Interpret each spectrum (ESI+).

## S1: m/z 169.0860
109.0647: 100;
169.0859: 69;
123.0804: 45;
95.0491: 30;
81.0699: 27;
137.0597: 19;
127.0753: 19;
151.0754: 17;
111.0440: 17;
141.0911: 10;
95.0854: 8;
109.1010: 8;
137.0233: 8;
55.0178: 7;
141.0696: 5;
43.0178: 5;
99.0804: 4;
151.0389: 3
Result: Level 3: related to the [M+H-H2O]+ ion of Vanylglycol, COc1cc(C(O)CO)ccc1O, with +H2 (+2.0157 Da). Ion formula C9H13O3+. The formula is firmer than the structure. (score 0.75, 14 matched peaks). Observed at 232 s.
Assigned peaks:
169.0859 C9H13O3+ precursor
151.0754 C9H11O2+ (H2O lost)
141.0911 C8H13O2+ (CO lost)
137.0597 C8H9O2+ (CH4O lost)
127.0753 C7H11O2+ (C2H2O lost)
123.0804 C8H11O+ (CH2O2 lost)
111.0440 C6H7O2+ (C3H6O lost)
109.0647 C7H9O+ (C2H4O2 lost)
99.0804 C6H11O+ (C3H2O2 lost)
95.0854 C7H11+ (C2H2O3 lost)
95.0491 C6H7O+ (C3H6O2 lost)
81.0699 C6H9+ (C3H4O3 lost)

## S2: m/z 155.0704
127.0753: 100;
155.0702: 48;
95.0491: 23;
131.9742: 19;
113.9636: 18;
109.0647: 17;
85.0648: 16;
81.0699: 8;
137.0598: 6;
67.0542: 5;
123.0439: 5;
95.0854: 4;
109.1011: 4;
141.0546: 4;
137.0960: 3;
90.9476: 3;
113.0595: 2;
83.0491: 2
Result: The ion is C8H11O3+. Confidence 0.99. Observed at 213 s.
Assigned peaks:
155.0702 C8H11O3+ precursor
137.0598 C8H9O2+ (H2O lost)
127.0753 C7H11O2+ (CO lost)
123.0439 C7H7O2+ (CH4O lost)
109.0647 C7H9O+ (CH2O2 lost)
95.0491 C6H7O+ (C2H4O2 lost)
85.0648 C5H9O+ (C3H2O2 lost)
81.0699 C6H9+ (C2H2O3 lost)
67.0542 C5H7+ (C3H4O3 lost)

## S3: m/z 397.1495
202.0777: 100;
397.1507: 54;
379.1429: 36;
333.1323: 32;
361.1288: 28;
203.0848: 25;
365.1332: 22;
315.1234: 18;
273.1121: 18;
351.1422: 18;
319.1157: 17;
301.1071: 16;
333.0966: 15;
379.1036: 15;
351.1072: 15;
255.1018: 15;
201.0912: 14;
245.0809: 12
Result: C19H25O9+; most likely C19H24O9 as [M+H]+. No structure assigned. Confidence 0.93. Observed at 231 s.
Assigned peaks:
397.1507 C19H25O9+ precursor
361.1288 C19H21O7+ (2 H2O lost)
351.1072 C17H19O8+ (C2H6O lost)
333.1323 C18H21O6+ (CH2O2 + H2O lost)
333.0966 C17H17O7+ (C2H8O2 lost)
315.1234 C18H19O5+ (CH6O4 lost)
301.1071 C17H17O5+ (C2H8O4 lost)
273.1121 C16H17O4+
255.1018 C16H15O3+
245.0809 C14H13O4+
201.0912 C13H13O2+

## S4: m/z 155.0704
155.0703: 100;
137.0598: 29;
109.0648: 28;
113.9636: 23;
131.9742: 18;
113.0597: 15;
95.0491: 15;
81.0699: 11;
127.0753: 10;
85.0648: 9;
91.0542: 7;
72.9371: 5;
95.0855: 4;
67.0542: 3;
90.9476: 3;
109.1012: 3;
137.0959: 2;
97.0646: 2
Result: The ion is C8H11O3+. Confidence 0.99. Observed at 197 s.
Assigned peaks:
155.0703 C8H11O3+ precursor
137.0598 C8H9O2+ (H2O lost)
127.0753 C7H11O2+ (CO lost)
113.0597 C6H9O2+ (C2H2O lost)
109.0648 C7H9O+ (CH2O2 lost)
97.0646 C6H9O+ (C2H2O2 lost)
95.0491 C6H7O+ (C2H4O2 lost)
91.0542 C7H7+ (CH2O2 + H2O lost)
85.0648 C5H9O+ (C3H2O2 lost)
81.0699 C6H9+ (C2H2O3 lost)
67.0542 C5H7+ (C3H4O3 lost)

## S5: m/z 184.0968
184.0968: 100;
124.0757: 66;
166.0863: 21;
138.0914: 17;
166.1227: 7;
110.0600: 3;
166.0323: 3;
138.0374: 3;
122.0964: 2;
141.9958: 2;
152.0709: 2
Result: The ion is C9H14NO3+. Confidence 1.00. Observed at 227 s.
Assigned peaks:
184.0968 C9H14NO3+ precursor
166.0863 C9H12NO2+ (H2O lost)
138.0914 C8H12NO+ (CH2O2 lost)
124.0757 C7H10NO+ (C2H4O2 lost)
110.0600 C6H8NO+ (C3H6O2 lost)

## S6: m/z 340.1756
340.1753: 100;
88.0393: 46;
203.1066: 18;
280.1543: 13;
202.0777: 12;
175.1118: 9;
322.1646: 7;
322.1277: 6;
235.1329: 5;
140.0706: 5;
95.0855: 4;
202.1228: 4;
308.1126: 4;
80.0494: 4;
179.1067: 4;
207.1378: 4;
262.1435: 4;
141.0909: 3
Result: C17H26NO6+; most likely C17H25NO6 as [M+H]+. No structure assigned. Confidence 0.86. Observed at 234 s.
Assigned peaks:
340.1753 C17H26NO6+ precursor
322.1646 C17H24NO5+ (H2O lost)
280.1543 C15H22NO4+ (C2H4O2 lost)
262.1435 C15H20NO3+ (C2H6O3 lost)
235.1329 C14H19O3+
207.1378 C13H19O2+
203.1066 C13H15O2+
202.1228 C13H16NO+
179.1067 C11H15O2+
175.1118 C12H15O+
141.0909 C8H13O2+
140.0706 C7H10NO2+
95.0855 C7H11+
88.0393 C3H6NO2+
80.0494 C5H6N+

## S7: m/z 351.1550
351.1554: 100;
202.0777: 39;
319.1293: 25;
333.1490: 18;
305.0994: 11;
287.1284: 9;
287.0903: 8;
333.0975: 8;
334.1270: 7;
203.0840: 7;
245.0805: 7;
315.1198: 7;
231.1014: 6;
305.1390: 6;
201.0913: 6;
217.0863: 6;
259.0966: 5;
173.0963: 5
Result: The ion is C17H23N2O6+. Confidence 0.99. Observed at 209 s.
Assigned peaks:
351.1554 C17H23N2O6+ precursor
319.1293 C16H19N2O5+ (CH4O lost)
259.0966 C15H15O4+ (C2H8N2O2 lost)
245.0805 C14H13O4+
231.1014 C14H15O3+
217.0863 C13H13O3+
201.0913 C13H13O2+
173.0963 C12H13O+

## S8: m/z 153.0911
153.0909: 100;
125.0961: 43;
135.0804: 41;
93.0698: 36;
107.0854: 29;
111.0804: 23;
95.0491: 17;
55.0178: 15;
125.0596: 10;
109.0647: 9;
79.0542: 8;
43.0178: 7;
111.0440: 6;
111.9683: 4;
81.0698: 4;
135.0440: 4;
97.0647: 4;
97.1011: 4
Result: The ion is C9H13O2+. Possibly formed in the source. Confidence 1.00. Observed at 226 s.
Assigned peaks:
153.0909 C9H13O2+ precursor
135.0804 C9H11O+ (H2O lost)
125.0961 C8H13O+ (CO lost)
125.0596 C7H9O2+ (C2H4 lost)
111.0804 C7H11O+ (C2H2O lost)
111.0440 C6H7O2+ (C3H6 lost)
109.0647 C7H9O+ (C2H4O lost)
107.0854 C8H11+ (CH2O2 lost)
97.1011 C7H13+ (C2O2 lost)
97.0647 C6H9O+ (C3H4O lost)
95.0491 C6H7O+ (C3H6O lost)
93.0698 C7H9+ (C2H4O2 lost)
81.0698 C6H9+ (C3H4O2 lost)
79.0542 C6H7+ (C3H6O2 lost)
55.0178 C3H3O+ (C6H10O lost)
43.0178 C2H3O+

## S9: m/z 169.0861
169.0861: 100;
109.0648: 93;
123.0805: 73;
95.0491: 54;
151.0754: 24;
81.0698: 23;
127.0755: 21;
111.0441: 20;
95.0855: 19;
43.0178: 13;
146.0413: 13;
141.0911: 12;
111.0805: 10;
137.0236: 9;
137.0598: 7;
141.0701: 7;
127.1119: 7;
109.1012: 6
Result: The ion is C9H13O3+. Confidence 1.00. Observed at 226 s.
Assigned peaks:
169.0861 C9H13O3+ precursor
151.0754 C9H11O2+ (H2O lost)
141.0911 C8H13O2+ (CO lost)
137.0598 C8H9O2+ (CH4O lost)
127.0755 C7H11O2+ (C2H2O lost)
123.0805 C8H11O+ (CH2O2 lost)
111.0805 C7H11O+ (C2H2O2 lost)
111.0441 C6H7O2+ (C3H6O lost)
109.0648 C7H9O+ (C2H4O2 lost)
95.0855 C7H11+ (C2H2O3 lost)
95.0491 C6H7O+ (C3H6O2 lost)
81.0698 C6H9+ (C3H4O3 lost)
43.0178 C2H3O+

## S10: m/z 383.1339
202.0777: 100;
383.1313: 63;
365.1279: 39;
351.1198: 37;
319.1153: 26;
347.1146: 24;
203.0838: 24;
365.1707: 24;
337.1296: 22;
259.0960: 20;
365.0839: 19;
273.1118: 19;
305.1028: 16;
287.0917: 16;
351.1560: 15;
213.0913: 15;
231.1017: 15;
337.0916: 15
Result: C18H23O9+; most likely C18H22O9 as [M+H]+. No structure assigned. Confidence 0.92. Observed at 208 s.
Assigned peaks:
383.1313 C18H23O9+ precursor
337.0916 C16H17O8+ (C2H6O lost)
305.1028 C16H17O6+ (C2H6O3 lost)
287.0917 C16H15O5+ (C2H8O4 lost)
273.1118 C16H17O4+
259.0960 C15H15O4+
231.1017 C14H15O3+
213.0913 C14H13O2+

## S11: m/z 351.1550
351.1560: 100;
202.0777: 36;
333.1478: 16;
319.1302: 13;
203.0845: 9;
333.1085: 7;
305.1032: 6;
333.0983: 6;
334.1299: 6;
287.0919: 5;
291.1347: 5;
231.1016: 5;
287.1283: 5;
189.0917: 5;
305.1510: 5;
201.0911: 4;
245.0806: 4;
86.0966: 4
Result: The ion is C17H23N2O6+. Confidence 0.99. Observed at 194 s.
Assigned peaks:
351.1560 C17H23N2O6+ precursor
291.1347 C15H19N2O4+ (C2H4O2 lost)
287.0919 C16H15O5+ (CH8N2O lost)
245.0806 C14H13O4+
231.1016 C14H15O3+
201.0911 C13H13O2+
189.0917 C12H13O2+
86.0966 C5H12N+

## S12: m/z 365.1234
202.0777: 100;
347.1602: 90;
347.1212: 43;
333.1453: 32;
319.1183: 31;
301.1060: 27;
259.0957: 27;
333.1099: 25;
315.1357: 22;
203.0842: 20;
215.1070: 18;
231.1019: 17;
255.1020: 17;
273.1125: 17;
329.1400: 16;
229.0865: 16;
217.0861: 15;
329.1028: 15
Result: The ion is C18H21O8+. Confidence 0.99. Observed at 207 s.
Assigned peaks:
329.1028 C18H17O6+ (2 H2O lost)
319.1183 C17H19O6+ (CH2O2 lost)
273.1125 C16H17O4+ (C2H4O4 lost)
259.0957 C15H15O4+
255.1020 C16H15O3+
231.1019 C14H15O3+
229.0865 C14H13O3+
217.0861 C13H13O3+
215.1070 C14H15O2+

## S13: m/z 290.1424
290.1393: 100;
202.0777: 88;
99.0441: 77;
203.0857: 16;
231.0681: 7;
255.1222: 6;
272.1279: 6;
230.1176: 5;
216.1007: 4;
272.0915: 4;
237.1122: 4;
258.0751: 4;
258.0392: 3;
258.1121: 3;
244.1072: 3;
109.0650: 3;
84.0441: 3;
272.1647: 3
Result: Not annotated. Observed at 237 s.

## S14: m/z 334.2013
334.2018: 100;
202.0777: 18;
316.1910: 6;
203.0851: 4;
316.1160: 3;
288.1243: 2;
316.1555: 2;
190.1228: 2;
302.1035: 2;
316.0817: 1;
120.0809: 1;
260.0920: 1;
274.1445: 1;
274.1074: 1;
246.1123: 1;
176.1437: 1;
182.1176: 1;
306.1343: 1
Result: Ion formula probably C19H28NO4+. Confidence 0.60. Observed at 215 s.
Assigned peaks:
334.2018 C19H28NO4+ precursor
316.1910 C19H26NO3+ (H2O lost)
274.1445 C16H20NO3+ (C3H8O lost)
246.1123 C14H16NO3+ (C5H12O lost)
190.1228 C12H16NO+
182.1176 C10H16NO2+
176.1437 C12H18N+
120.0809 C8H10N+
Structure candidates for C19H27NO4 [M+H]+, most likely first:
Drotebanol, COc1ccc2c(c1OC)C13CCN(C)C(C2)C1(O)CCC(O)C3 (0.50)
not listed (0.50)

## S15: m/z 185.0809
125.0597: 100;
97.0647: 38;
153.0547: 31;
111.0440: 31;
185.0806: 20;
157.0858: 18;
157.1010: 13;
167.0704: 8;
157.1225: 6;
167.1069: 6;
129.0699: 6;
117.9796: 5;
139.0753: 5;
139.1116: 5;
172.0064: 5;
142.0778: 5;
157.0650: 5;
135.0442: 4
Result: The ion is C9H13O4+. Confidence 1.00. Observed at 218 s.
Assigned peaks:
185.0806 C9H13O4+ precursor
167.0704 C9H11O3+ (H2O lost)
157.0858 C8H13O3+ (CO lost)
153.0547 C8H9O3+ (CH4O lost)
139.0753 C8H11O2+ (CH2O2 lost)
135.0442 C8H7O2+ (CH6O2 lost)
125.0597 C7H9O2+ (C2H4O2 lost)
111.0440 C6H7O2+ (C3H6O2 lost)
97.0647 C6H9O+ (C3H4O3 lost)

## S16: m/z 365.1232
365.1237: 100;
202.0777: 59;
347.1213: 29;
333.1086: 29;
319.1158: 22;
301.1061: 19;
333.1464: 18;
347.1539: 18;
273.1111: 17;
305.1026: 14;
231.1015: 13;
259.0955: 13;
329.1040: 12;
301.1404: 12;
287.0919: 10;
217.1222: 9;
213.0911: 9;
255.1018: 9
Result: The ion is C18H21O8+. Confidence 0.99. Observed at 231 s.
Assigned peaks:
365.1237 C18H21O8+ precursor
305.1026 C16H17O6+ (C2H4O2 lost)
301.1061 C17H17O5+ (CH2O2 + H2O lost)
287.0919 C16H15O5+ (C2H6O3 lost)
259.0955 C15H15O4+
255.1018 C16H15O3+
231.1015 C14H15O3+
217.1222 C14H17O2+
213.0911 C14H13O2+

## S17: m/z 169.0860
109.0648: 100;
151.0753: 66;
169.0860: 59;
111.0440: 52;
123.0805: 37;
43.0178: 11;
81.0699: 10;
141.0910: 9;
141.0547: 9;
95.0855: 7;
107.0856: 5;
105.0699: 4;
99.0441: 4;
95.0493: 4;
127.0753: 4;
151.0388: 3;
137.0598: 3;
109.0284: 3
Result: The ion is C9H13O3+. Confidence 1.00. Observed at 193 s.
Assigned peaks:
169.0860 C9H13O3+ precursor
151.0753 C9H11O2+ (H2O lost)
141.0910 C8H13O2+ (CO lost)
141.0547 C7H9O3+ (C2H4 lost)
123.0805 C8H11O+ (CH2O2 lost)
111.0440 C6H7O2+ (C3H6O lost)
109.0648 C7H9O+ (C2H4O2 lost)
107.0856 C8H11+ (CH2O3 lost)
105.0699 C8H9+ (CH2O2 + H2O lost)
95.0855 C7H11+ (C2H2O3 lost)
81.0699 C6H9+ (C3H4O3 lost)
43.0178 C2H3O+
Structure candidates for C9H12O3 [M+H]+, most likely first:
3-methyl-2-(3-oxobutyl)-2H-furan-5-one, CC(=O)CCC1OC(=O)C=C1C (0.09)
Epoxyoxophorone, CC1(C)CC(=O)C2OC2(C)C1=O (0.04)
2-(3-oxobutyl)cyclopentane-1,3-dione, CC(=O)CCC1C(=O)CCC1=O (0.03)
CC(=O)CCC1=C(C)COC1=O (in silico) (0.03)
not listed (0.81)

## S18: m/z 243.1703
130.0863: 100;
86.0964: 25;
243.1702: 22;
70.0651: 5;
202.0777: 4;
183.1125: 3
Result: C12H23N2O3+; most likely C12H22N2O3 as [M+H]+. No structure assigned. Class: Carboxylic acids and derivatives. Confidence 0.97. Observed at 211 s.
Assigned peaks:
243.1702 C12H23N2O3+ precursor
130.0863 C6H12NO2+
86.0964 C5H12N+
70.0651 C4H8N+

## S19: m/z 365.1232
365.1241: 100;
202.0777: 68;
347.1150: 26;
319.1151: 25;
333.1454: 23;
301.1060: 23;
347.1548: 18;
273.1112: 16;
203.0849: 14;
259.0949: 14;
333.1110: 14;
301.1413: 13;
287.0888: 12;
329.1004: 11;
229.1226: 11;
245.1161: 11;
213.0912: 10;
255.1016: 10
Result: The ion is C18H21O8+. Confidence 0.99. Observed at 224 s.
Assigned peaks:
365.1241 C18H21O8+ precursor
273.1112 C16H17O4+ (C2H4O4 lost)
255.1016 C16H15O3+
229.1226 C15H17O2+
213.0912 C14H13O2+

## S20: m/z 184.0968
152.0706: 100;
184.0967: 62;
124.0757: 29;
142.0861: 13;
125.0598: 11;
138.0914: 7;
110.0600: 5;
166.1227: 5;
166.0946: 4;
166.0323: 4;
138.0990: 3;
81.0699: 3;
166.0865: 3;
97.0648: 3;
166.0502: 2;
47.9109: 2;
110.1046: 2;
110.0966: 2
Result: C9H14NO3+; most likely C9H13NO3 as [M+H]+. No structure assigned. Confidence 0.78. Observed at 210 s.
Assigned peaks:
184.0967 C9H14NO3+ precursor
152.0706 C8H10NO2+ (CH4O lost)
142.0861 C7H12NO2+ (C2H2O lost)
138.0914 C8H12NO+ (CH2O2 lost)
125.0598 C7H9O2+ (C2H5NO lost)
124.0757 C7H10NO+ (C2H4O2 lost)
110.0600 C6H8NO+ (C3H6O2 lost)

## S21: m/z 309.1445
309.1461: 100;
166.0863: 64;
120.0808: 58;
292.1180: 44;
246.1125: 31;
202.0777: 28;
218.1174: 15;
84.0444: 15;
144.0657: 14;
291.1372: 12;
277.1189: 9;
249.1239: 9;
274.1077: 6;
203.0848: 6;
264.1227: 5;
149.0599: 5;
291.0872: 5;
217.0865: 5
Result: C15H21N2O5+; most likely C15H20N2O5 as [M+H]+. No structure assigned. Class: Carboxylic acids and derivatives. Confidence 0.94. Observed at 209 s.
Assigned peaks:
309.1461 C15H21N2O5+ precursor
292.1180 C15H18NO5+ (NH3 lost)
277.1189 C14H17N2O4+ (CH4O lost)
274.1077 C15H16NO4+ (H2O + NH3 lost)
264.1227 C14H18NO4+ (CH3NO lost)
249.1239 C13H17N2O3+ (C2H4O2 lost)
246.1125 C14H16NO3+ (CH5NO2 lost)
218.1174 C13H16NO2+ (C2H5NO3 lost)
217.0865 C13H13O3+ (C2H8N2O2 lost)
166.0863 C9H12NO2+
149.0599 C9H9O2+
144.0657 C6H10NO3+
120.0808 C8H10N+
84.0444 C4H6NO+

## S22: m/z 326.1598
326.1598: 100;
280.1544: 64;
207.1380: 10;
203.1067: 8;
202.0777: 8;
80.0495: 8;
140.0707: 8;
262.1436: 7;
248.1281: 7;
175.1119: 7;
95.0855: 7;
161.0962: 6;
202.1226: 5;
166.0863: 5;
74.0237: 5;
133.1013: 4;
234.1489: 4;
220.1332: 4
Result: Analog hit: 3-Pyrrolidineacetic acid, 2-carboxy-4-[(1Z,3E,5R)-5-carboxy-1-methyl-1,3-hexadien-1-yl]-, (2S,3S,4S)- | CC(=CC=CC(C)C(=O)O)C1CNC(C(=O)O)C1CC(=O)O | [M+H]+ | delta +14.0157 | +CH2. So [M+H]+ of C16H23NO6. Most simply one more CH2 (methylated form or homolog), position undetermined. The link is tentative. Observed at 228 s.
Assigned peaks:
326.1598 C16H24NO6+ precursor
280.1544 C15H22NO4+ (CH2O2 lost)
262.1436 C15H20NO3+ (CH2O2 + H2O lost)
248.1281 C14H18NO3+ (C2H6O3 lost)
234.1489 C14H20NO2+ (C2H4O4 lost)
220.1332 C13H18NO2+
207.1380 C13H19O2+
203.1067 C13H15O2+
202.1226 C13H16NO+
175.1119 C12H15O+
166.0863 C9H12NO2+
161.0962 C11H13O+
140.0707 C7H10NO2+
133.1013 C10H13+
95.0855 C7H11+
80.0495 C5H6N+

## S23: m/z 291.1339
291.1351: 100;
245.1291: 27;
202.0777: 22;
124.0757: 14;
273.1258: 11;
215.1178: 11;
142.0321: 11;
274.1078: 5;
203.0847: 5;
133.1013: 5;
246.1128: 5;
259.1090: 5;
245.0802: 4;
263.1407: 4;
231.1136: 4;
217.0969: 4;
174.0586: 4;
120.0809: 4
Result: The ion is C15H19N2O4+. Confidence 0.99. Observed at 213 s.
Assigned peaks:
291.1351 C15H19N2O4+ precursor
274.1078 C15H16NO4+ (NH3 lost)
246.1128 C14H16NO3+ (CH3NO lost)
245.1291 C14H17N2O2+ (CH2O2 lost)
245.0802 C14H13O4+ (CH6N2 lost)
231.1136 C13H15N2O2+ (C2H4O2 lost)
217.0969 C12H13N2O2+ (C3H6O2 lost)
215.1178 C13H15N2O+ (C2H4O3 lost)
133.1013 C10H13+
124.0757 C7H10NO+
120.0809 C8H10N+

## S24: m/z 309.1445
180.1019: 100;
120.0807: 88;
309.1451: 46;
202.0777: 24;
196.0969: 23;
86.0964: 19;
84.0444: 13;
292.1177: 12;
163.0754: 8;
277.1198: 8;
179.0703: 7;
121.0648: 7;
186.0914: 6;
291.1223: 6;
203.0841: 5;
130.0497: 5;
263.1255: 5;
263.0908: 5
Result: C15H21N2O5+; most likely C15H20N2O5 as [M+H]+. No structure assigned. Class: Carboxylic acids and derivatives. Confidence 0.94. Observed at 233 s.
Assigned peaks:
309.1451 C15H21N2O5+ precursor
292.1177 C15H18NO5+ (NH3 lost)
263.0908 C14H15O5+ (CH6N2 lost)
196.0969 C10H14NO3+
186.0914 C12H12NO+
180.1019 C10H14NO2+
179.0703 C10H11O3+
163.0754 C10H11O2+
130.0497 C5H8NO3+
121.0648 C8H9O+
120.0807 C8H10N+
86.0964 C5H12N+
84.0444 C4H6NO+
Structure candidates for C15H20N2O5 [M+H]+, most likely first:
COC(=O)C(Cc1ccccc1)NC(=O)CCC(N)C(=O)O (in silico) (0.23)
not listed (0.77)

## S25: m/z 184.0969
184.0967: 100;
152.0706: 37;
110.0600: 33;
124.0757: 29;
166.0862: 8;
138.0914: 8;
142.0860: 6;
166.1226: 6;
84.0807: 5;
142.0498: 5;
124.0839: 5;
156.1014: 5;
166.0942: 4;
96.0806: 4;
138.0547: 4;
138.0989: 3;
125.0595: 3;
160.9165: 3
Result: C9H14NO3+; most likely C9H13NO3 as [M+H]+. No structure assigned. Confidence 0.79. Observed at 203 s.
Assigned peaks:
184.0967 C9H14NO3+ precursor
166.0862 C9H12NO2+ (H2O lost)
156.1014 C8H14NO2+ (CO lost)
152.0706 C8H10NO2+ (CH4O lost)
142.0860 C7H12NO2+ (C2H2O lost)
142.0498 C6H8NO3+ (C3H6 lost)
138.0914 C8H12NO+ (CH2O2 lost)
138.0547 C7H8NO2+ (C2H6O lost)
125.0595 C7H9O2+ (C2H5NO lost)
124.0757 C7H10NO+ (C2H4O2 lost)
110.0600 C6H8NO+ (C3H6O2 lost)
96.0806 C6H10N+ (C3H4O3 lost)
84.0807 C5H10N+

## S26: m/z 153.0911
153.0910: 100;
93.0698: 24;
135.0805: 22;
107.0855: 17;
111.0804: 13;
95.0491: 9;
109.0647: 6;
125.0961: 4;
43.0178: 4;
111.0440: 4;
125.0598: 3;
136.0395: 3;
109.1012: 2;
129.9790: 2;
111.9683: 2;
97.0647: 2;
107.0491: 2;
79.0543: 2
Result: The ion is C9H13O2+. Confidence 1.00. Observed at 205 s.
Assigned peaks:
153.0910 C9H13O2+ precursor
135.0805 C9H11O+ (H2O lost)
125.0961 C8H13O+ (CO lost)
125.0598 C7H9O2+ (C2H4 lost)
111.0804 C7H11O+ (C2H2O lost)
111.0440 C6H7O2+ (C3H6 lost)
109.1012 C8H13+ (CO2 lost)
109.0647 C7H9O+ (C2H4O lost)
107.0855 C8H11+ (CH2O2 lost)
107.0491 C7H7O+ (C2H6O lost)
97.0647 C6H9O+ (C3H4O lost)
95.0491 C6H7O+ (C3H6O lost)
93.0698 C7H9+ (C2H4O2 lost)
79.0543 C6H7+ (C3H6O2 lost)
43.0178 C2H3O+

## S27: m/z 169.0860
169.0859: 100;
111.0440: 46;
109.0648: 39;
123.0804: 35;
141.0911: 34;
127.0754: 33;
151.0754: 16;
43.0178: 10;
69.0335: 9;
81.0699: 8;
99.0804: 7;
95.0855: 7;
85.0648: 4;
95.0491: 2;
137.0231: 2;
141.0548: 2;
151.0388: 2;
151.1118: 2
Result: C9H13O3+; most likely C9H12O3 as [M+H]+. No structure assigned. Confidence 0.91. Observed at 206 s.
Assigned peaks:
169.0859 C9H13O3+ precursor
151.0754 C9H11O2+ (H2O lost)
141.0911 C8H13O2+ (CO lost)
141.0548 C7H9O3+ (C2H4 lost)
127.0754 C7H11O2+ (C2H2O lost)
123.0804 C8H11O+ (CH2O2 lost)
111.0440 C6H7O2+ (C3H6O lost)
109.0648 C7H9O+ (C2H4O2 lost)
99.0804 C6H11O+ (C3H2O2 lost)
95.0855 C7H11+ (C2H2O3 lost)
95.0491 C6H7O+ (C3H6O2 lost)
85.0648 C5H9O+ (C4H4O2 lost)
81.0699 C6H9+ (C3H4O3 lost)
69.0335 C4H5O+
43.0178 C2H3O+
Structure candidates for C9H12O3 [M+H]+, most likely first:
3-methyl-2-(3-oxobutyl)-2H-furan-5-one, CC(=O)CCC1OC(=O)C=C1C (0.22)
3,5-dimethyl-5-(2-oxopropyl)furan-2-one, CC(=O)CC1(C)C=C(C)C(=O)O1 (0.10)
CC(=O)CCC1=C(C)COC1=O (in silico) (0.05)
not listed (0.63)

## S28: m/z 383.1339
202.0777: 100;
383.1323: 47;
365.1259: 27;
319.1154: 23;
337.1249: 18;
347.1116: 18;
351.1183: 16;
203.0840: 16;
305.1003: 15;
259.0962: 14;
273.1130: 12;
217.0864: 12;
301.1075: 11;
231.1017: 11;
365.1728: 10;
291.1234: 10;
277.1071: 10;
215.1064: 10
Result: C18H23O9+; most likely C18H22O9 as [M+H]+. No structure assigned. Confidence 0.93. Observed at 226 s.
Assigned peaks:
383.1323 C18H23O9+ precursor
347.1116 C18H19O7+ (2 H2O lost)
301.1075 C17H17O5+ (CH6O4 lost)
291.1234 C16H19O5+ (C2H4O4 lost)
277.1071 C15H17O5+
273.1130 C16H17O4+
259.0962 C15H15O4+
231.1017 C14H15O3+
217.0864 C13H13O3+
215.1064 C14H15O2+

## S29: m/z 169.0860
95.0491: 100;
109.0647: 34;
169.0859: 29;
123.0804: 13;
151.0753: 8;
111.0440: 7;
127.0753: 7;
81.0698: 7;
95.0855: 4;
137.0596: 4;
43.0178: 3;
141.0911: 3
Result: The ion is C9H13O3+. Confidence 0.99. Observed at 213 s.
Assigned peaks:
169.0859 C9H13O3+ precursor
151.0753 C9H11O2+ (H2O lost)
127.0753 C7H11O2+ (C2H2O lost)
123.0804 C8H11O+ (CH2O2 lost)
111.0440 C6H7O2+ (C3H6O lost)
109.0647 C7H9O+ (C2H4O2 lost)
95.0855 C7H11+ (C2H2O3 lost)
95.0491 C6H7O+ (C3H6O2 lost)
81.0698 C6H9+ (C3H4O3 lost)

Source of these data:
Listed for the study as a whole: Synechococcus, environmental samples
Acquired on: Orbitrap Exploris 480
Run details: material: marine DOM extract only; method: Pos mode, MS2, Orbitrap Exploris 480, C18
Study: DOM Interlab Ring Trial LCMS - Lab 26
Tags: LCMS, DOM, Algal, Interlab
MassIVE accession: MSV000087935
